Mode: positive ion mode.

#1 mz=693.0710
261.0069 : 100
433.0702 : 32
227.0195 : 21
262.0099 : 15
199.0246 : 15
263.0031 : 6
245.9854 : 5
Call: No annotation. Elutes at 13.5 min.

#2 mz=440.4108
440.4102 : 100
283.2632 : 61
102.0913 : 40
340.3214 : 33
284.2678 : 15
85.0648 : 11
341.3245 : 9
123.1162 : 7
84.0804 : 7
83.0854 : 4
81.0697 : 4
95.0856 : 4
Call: C27H54NO3+; most likely C27H53NO3 as [M+H]+. No structure assigned. Estimated probability 0.93. Elutes at 13.7 min.
Assigned peaks: m/z 81.0697 C6H9+ | m/z 83.0854 C6H11+ | m/z 84.0804 C5H10N+ | m/z 85.0648 C5H9O+ | m/z 95.0856 C7H11+ | m/z 102.0913 C5H12NO+ | m/z 123.1162 C9H15+ | m/z 283.2632 C18H35O2+ (loss of C9H19NO) | m/z 340.3214 C21H42NO2+ (loss of C6H12O) | m/z 440.4102 precursor
Possible structures for C27H53NO3 [M+H]+ (probability): CCCCCCCCCCCCCCCC(=O)OCCN1C(C)(C)CC(O)CC1(C)C (in silico): 0.21 | other: 0.79

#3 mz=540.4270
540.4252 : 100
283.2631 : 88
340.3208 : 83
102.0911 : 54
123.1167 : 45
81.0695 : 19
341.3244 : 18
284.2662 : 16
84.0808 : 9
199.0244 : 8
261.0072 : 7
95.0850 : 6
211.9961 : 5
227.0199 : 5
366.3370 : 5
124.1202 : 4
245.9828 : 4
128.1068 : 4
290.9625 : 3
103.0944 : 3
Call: C31H58NO6+; most likely C31H57NO6 as [M+H]+. No structure assigned. Class: Fatty Acyls. Estimated probability 0.93. Elutes at 13.8 min.
Assigned peaks: m/z 81.0695 C6H9+ | m/z 84.0808 C5H10N+ | m/z 95.0850 C7H11+ | m/z 102.0911 C5H12NO+ | m/z 123.1167 C9H15+ | m/z 128.1068 C7H14NO+ | m/z 199.0244 C8H7O6+ | m/z 283.2631 C18H35O2+ | m/z 340.3208 C21H42NO2+ | m/z 366.3370 C23H44NO2+ (loss of C8H14O4) | m/z 540.4252 precursor
Possible structures for C31H57NO6 [M+H]+ (probability): CCCCCCCCCCCCCCCC(=O)OCCN1C(C)(C)CC(OC(=O)CCC(=O)O)CC1(C)C (in silico): 0.23 | other: 0.77

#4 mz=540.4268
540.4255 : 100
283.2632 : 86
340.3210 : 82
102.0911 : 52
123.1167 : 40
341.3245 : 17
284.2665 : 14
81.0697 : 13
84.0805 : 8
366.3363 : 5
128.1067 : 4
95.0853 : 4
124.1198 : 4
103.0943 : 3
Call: C31H58NO6+; most likely C31H57NO6 as [M+H]+. No structure assigned. Class: Fatty Acyls. Estimated probability 0.95. Elutes at 13.8 min.
Assigned peaks: m/z 81.0697 C6H9+ | m/z 84.0805 C5H10N+ | m/z 95.0853 C7H11+ | m/z 102.0911 C5H12NO+ | m/z 123.1167 C9H15+ | m/z 128.1067 C7H14NO+ | m/z 283.2632 C18H35O2+ | m/z 340.3210 C21H42NO2+ | m/z 366.3363 C23H44NO2+ (loss of C8H14O4) | m/z 540.4255 precursor
Possible structures for C31H57NO6 [M+H]+ (probability): CCCCCCCCCCCCCCCC(=O)OCCN1C(C)(C)CC(OC(=O)CCC(=O)O)CC1(C)C (in silico): 0.23 | other: 0.77

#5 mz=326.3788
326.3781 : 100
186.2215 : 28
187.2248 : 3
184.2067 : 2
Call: [M]+ of C22H48N: Didecyl-dimethylammonium, CCCCCCCCCC[N+](C)(C)CCCCCCCCCC, or an isomer much like it. Estimated probability 0.96. Elutes at 13.8 min.
Assigned peaks: m/z 186.2215 C12H28N+ (loss of C10H20) | m/z 326.3781 precursor
Possible structures for C22H48N [M]+ (probability): Didecyl-dimethylammonium, CCCCCCCCCC[N+](C)(C)CCCCCCCCCC: 0.96 | other: 0.04

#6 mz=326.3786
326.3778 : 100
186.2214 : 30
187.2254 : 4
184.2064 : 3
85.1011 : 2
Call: [M]+ of C22H48N: Didecyl-dimethylammonium, CCCCCCCCCC[N+](C)(C)CCCCCCCCCC, or an isomer much like it. Estimated probability 0.96. Elutes at 13.9 min.
Assigned peaks: m/z 85.1011 C6H13+ | m/z 184.2064 C12H26N+ (loss of C10H22) | m/z 186.2214 C12H28N+ (loss of C10H20) | m/z 326.3778 precursor
Possible structures for C22H48N [M]+ (probability): Didecyl-dimethylammonium, CCCCCCCCCC[N+](C)(C)CCCCCCCCCC: 0.96 | other: 0.04

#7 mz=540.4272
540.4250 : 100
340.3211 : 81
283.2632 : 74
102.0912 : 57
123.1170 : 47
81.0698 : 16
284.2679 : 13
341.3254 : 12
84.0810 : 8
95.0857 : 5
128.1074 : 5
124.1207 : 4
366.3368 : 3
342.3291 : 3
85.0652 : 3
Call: C31H58NO6+; most likely C31H57NO6 as [M+H]+. No structure assigned. Estimated probability 0.95. Elutes at 14.0 min.
Assigned peaks: m/z 81.0698 C6H9+ | m/z 84.0810 C5H10N+ | m/z 95.0857 C7H11+ | m/z 102.0912 C5H12NO+ | m/z 123.1170 C9H15+ | m/z 128.1074 C7H14NO+ | m/z 283.2632 C18H35O2+ | m/z 340.3211 C21H42NO2+ | m/z 366.3368 C23H44NO2+ (loss of C8H14O4) | m/z 540.4250 precursor
Possible structures for C31H57NO6 [M+H]+ (probability): CCCCCCCCCCCCCCCC(=O)OCCN1C(C)(C)CC(OC(=O)CCC(=O)O)CC1(C)C (in silico): 0.23 | other: 0.77

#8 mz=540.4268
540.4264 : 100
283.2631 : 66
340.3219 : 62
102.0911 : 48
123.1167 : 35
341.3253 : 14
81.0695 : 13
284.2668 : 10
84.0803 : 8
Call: Composition C31H58NO6+; not identified further. Estimated probability 0.99. Elutes at 14.1 min.
Assigned peaks: m/z 81.0695 C6H9+ | m/z 84.0803 C5H10N+ | m/z 102.0911 C5H12NO+ | m/z 123.1167 C9H15+ | m/z 283.2631 C18H35O2+ | m/z 340.3219 C21H42NO2+ | m/z 540.4264 precursor

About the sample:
Sample origin: Burkholderia
Instrument: impact
Extract: ethyl acetate
Strain: Burkholderia cenocepacia K56-2
Medium: LB
Genotype: hmgA variant
Dataset: Burkholderia trimethoprim LB
MassIVE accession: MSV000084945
